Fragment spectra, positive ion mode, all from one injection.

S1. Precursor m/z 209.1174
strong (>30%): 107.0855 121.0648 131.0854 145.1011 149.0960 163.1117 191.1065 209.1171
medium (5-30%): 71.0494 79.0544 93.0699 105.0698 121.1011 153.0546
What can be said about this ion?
Ion formula C12H17O3+; adduct and structure open. Estimated probability 1.00. tR 2.6 min.

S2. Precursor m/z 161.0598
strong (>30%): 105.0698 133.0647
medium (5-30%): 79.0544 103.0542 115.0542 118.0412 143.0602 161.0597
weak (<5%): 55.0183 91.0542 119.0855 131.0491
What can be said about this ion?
Ion formula C10H9O2+; adduct and structure open. Estimated probability 1.00. tR 2.5 min.

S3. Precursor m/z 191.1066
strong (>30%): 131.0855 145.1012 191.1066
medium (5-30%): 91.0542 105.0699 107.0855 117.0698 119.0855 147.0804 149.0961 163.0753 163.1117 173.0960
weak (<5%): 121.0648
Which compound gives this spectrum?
Ion formula C12H15O2+; adduct and structure open. Estimated probability 1.00. tR 2.4 min.

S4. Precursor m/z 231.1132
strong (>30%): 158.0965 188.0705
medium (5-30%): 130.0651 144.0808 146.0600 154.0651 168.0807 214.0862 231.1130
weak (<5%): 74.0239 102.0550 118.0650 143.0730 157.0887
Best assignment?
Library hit: Tetrahydroharman-3-carboxylic acid; C13H14N2O2; [M+H]+; CC1NC(C(=O)O)Cc2c1[nH]c1ccccc21. tR 2.3 min.

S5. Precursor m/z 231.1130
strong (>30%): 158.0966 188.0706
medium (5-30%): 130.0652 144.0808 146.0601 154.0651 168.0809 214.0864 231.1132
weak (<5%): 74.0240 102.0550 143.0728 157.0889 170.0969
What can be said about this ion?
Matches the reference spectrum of Tetrahydroharman-3-carboxylic acid. Formula C13H14N2O2, ion [M+H]+, structure CC1NC(C(=O)O)Cc2c1[nH]c1ccccc21. Belongs to Alkaloids and derivatives / Harmala alkaloids. tR 1.9 min.

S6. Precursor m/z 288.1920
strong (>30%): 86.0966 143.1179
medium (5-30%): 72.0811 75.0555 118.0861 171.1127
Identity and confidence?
Likely formula C13H25N3O4 ([M+H]+, ion C13H26N3O4+). Estimated probability 0.98. tR 1.9 min.
Chance of each structure for C13H25N3O4 [M+H]+: Gly-Ile-Val, CCC(C)C(NC(=O)CN)C(=O)NC(C(=O)O)C(C)C, p=0.23; Gly-Leu-Val, CC(C)CC(NC(=O)CN)C(=O)NC(C(=O)O)C(C)C, p=0.07; not listed, p=0.70

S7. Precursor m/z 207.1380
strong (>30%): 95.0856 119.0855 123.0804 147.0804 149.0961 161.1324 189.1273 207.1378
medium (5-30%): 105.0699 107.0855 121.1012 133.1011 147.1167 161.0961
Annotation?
Ion formula C13H19O2+; adduct and structure open. Estimated probability 1.00. tR 2.4 min.
Chance of each structure for C13H18O2 [M+H]+: 4-Oxo-b-ionone, CC(=O)C=CC1=C(C)C(=O)CCC1(C)C, p=0.08; 3,5,5-trimethyl-4-[(E)-3-oxobut-1-enyl]cyclohex-2-en-1-one, CC(=O)C=CC1C(C)=CC(=O)CC1(C)C, p=0.05; not listed, p=0.87

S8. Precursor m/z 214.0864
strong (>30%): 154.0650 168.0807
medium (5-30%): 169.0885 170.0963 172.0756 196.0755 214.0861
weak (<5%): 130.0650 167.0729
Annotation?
Ion formula C13H12NO2+; adduct and structure open. Estimated probability 1.00. tR 2.3 min.

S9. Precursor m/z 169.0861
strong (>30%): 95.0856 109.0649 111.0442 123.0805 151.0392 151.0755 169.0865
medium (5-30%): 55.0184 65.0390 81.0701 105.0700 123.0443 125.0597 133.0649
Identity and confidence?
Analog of Terrein (CCCC1CC(=O)C(=O)C1=O); mass difference +14.0157, +CH2. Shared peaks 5, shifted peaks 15. Formula C9H12O3, [M+H]+. The formula is firmer than the structure. tR 2.1 min.

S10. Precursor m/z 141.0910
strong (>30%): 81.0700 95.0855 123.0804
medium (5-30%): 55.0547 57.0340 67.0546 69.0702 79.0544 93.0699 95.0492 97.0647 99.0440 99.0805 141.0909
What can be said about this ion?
Ion formula C8H13O2+; adduct and structure open. Estimated probability 1.00. tR 2.3 min.

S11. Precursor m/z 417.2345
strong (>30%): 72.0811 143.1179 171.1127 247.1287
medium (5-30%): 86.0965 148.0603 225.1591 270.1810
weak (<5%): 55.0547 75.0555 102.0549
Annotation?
Likely formula C18H32N4O7 ([M+H]+, ion C18H33N4O7+). Estimated probability 0.99. tR 2.5 min.
Chance of each structure for C18H32N4O7 [M+H]+: CC(C)CC(NC(=O)CN)C(=O)NC(C(=O)NC(CCC(=O)O)C(=O)O)C(C)C (in silico), p=0.10; CCC(C)C(NC(=O)CN)C(=O)NC(C(=O)NC(CCC(=O)O)C(=O)O)C(C)C (in silico), p=0.03; not listed, p=0.87

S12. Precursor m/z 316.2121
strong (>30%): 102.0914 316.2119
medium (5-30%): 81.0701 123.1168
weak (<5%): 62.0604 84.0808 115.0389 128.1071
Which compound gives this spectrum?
Likely formula C16H29NO5 ([M+H]+, ion C16H30NO5+). Class: Fatty Acyls. Estimated probability 0.91. tR 2.0 min.
Chance of each structure for C16H29NO5 [M+H]+: COC(=O)CCC(=O)OCCN1C(C)(C)CC(O)CC1(C)C, p=0.11; CC1(C)CC(OC(=O)CCCC(=O)O)CC(C)(C)N1CCO (in silico), p=0.03; COC(=O)CCC(=O)OC1CC(C)(C)N(CCO)C(C)(C)C1 (in silico), p=0.03; not listed, p=0.83

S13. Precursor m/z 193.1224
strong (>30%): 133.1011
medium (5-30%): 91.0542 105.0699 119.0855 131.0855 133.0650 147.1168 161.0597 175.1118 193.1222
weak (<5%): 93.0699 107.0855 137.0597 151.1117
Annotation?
Ion formula C12H17O2+; adduct and structure open. Estimated probability 1.00. tR 2.8 min.

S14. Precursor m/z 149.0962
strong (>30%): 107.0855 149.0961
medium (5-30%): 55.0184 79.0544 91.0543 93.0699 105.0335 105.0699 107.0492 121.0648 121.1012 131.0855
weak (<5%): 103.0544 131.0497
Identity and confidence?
Ion formula C10H13O+; adduct and structure open. Estimated probability 1.00. tR 2.4 min.

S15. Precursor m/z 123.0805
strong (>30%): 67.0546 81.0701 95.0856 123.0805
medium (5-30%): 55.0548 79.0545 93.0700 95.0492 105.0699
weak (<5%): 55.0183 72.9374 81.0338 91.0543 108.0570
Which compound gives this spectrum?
Ion formula C8H11O+; adduct and structure open. Estimated probability 1.00. tR 2.2 min.

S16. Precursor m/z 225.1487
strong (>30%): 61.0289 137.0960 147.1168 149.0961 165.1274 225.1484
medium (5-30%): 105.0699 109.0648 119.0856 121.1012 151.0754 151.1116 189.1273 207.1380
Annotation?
Ion formula C13H21O3+; adduct and structure open. Estimated probability 1.00. tR 2.7 min.

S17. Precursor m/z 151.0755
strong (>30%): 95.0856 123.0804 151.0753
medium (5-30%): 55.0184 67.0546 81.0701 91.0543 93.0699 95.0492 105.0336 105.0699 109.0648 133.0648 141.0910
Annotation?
Ion formula C9H11O2+; adduct and structure open. Estimated probability 1.00. tR 2.1 min.

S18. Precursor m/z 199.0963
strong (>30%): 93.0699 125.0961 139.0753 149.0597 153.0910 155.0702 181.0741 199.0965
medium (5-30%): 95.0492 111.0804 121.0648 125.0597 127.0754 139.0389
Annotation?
Likely formula C10H14O4 ([M+H]+, ion C10H15O4+). Estimated probability 0.96. tR 2.6 min.

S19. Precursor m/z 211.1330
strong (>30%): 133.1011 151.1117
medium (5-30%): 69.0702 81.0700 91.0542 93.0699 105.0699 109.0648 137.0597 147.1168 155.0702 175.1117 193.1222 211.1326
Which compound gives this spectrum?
Jasmonic acid, C12H18O3, [M+H]+, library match (level 2). SMILES CCC=CCC1C(=O)CCC1CC(=O)O. tR 2.7 min.

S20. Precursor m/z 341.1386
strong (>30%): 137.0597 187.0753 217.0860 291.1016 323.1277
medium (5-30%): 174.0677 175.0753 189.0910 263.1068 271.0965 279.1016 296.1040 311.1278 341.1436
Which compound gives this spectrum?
Ion formula C20H21O5+; adduct and structure open. Estimated probability 1.00. tR 2.6 min.

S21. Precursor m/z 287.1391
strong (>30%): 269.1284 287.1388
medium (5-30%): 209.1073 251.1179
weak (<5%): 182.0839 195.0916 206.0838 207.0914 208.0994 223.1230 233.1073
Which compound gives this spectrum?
Likely formula C16H18N2O3 ([M+H]+, ion C16H19N2O3+). Class: Harmala alkaloids. Estimated probability 0.99. tR 2.5 min.
Chance of each structure for C16H18N2O3 [M+H]+: OCC(O)C(O)CCc1nccc2c1[nH]c1ccccc12 (in silico), p=0.11; not listed, p=0.89

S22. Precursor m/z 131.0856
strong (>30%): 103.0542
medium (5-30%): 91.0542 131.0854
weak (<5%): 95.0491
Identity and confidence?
Ion formula C10H11+; adduct and structure open. Estimated probability 1.00. tR 2.4 min.

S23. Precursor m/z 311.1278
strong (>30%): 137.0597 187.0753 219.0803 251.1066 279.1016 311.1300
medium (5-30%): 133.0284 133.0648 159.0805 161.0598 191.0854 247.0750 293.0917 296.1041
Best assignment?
Ion formula C19H19O4+; adduct and structure open. Estimated probability 0.99. tR 2.7 min.

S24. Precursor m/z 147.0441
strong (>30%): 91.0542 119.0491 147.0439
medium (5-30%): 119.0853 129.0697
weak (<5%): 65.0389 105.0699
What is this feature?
Ion formula C9H7O2+; adduct and structure open. Possibly formed in the source. Estimated probability 1.00. tR 2.7 min.

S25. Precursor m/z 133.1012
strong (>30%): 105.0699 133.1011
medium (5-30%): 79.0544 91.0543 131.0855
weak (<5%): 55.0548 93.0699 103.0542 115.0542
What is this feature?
Ion formula C10H13+; adduct and structure open. Possibly formed in the source. Estimated probability 1.00. tR 2.8 min.

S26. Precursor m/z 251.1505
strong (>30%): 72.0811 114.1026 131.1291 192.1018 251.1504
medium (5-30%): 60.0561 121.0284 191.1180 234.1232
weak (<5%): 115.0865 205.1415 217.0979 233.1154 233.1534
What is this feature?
Likely formula C12H18N4O2 ([M+H]+, ion C12H19N4O2+). Estimated probability 0.96. tR 2.6 min.
Chance of each structure for C12H18N4O2 [M+H]+: N-[4-(diaminomethylideneamino)butyl]-2-hydroxybenzamide, N=C(N)NCCCCNC(=O)c1ccccc1O (in silico), p=0.18; not listed, p=0.82

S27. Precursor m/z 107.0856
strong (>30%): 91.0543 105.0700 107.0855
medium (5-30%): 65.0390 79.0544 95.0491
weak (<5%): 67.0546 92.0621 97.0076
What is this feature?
Ion formula C8H11+; adduct and structure open. Estimated probability 1.00. tR 2.0 min.

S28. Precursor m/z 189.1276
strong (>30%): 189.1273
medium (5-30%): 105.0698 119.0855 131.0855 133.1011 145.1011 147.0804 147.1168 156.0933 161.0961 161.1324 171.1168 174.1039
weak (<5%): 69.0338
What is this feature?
Ion formula C13H17O+; adduct and structure open. Estimated probability 1.00. tR 2.7 min.

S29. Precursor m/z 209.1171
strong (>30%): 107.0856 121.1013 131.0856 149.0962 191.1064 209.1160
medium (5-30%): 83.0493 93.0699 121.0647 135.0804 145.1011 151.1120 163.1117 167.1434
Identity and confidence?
Ion formula C12H17O3+; adduct and structure open. Estimated probability 1.00. tR 2.2 min.

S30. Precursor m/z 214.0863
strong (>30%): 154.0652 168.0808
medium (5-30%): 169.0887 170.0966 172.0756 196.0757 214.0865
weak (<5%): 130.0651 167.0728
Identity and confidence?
Ion formula C13H12NO2+; adduct and structure open. Estimated probability 1.00. tR 1.9 min.

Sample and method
Source given for the study: environmental samples
Instrument: Q Exactive
This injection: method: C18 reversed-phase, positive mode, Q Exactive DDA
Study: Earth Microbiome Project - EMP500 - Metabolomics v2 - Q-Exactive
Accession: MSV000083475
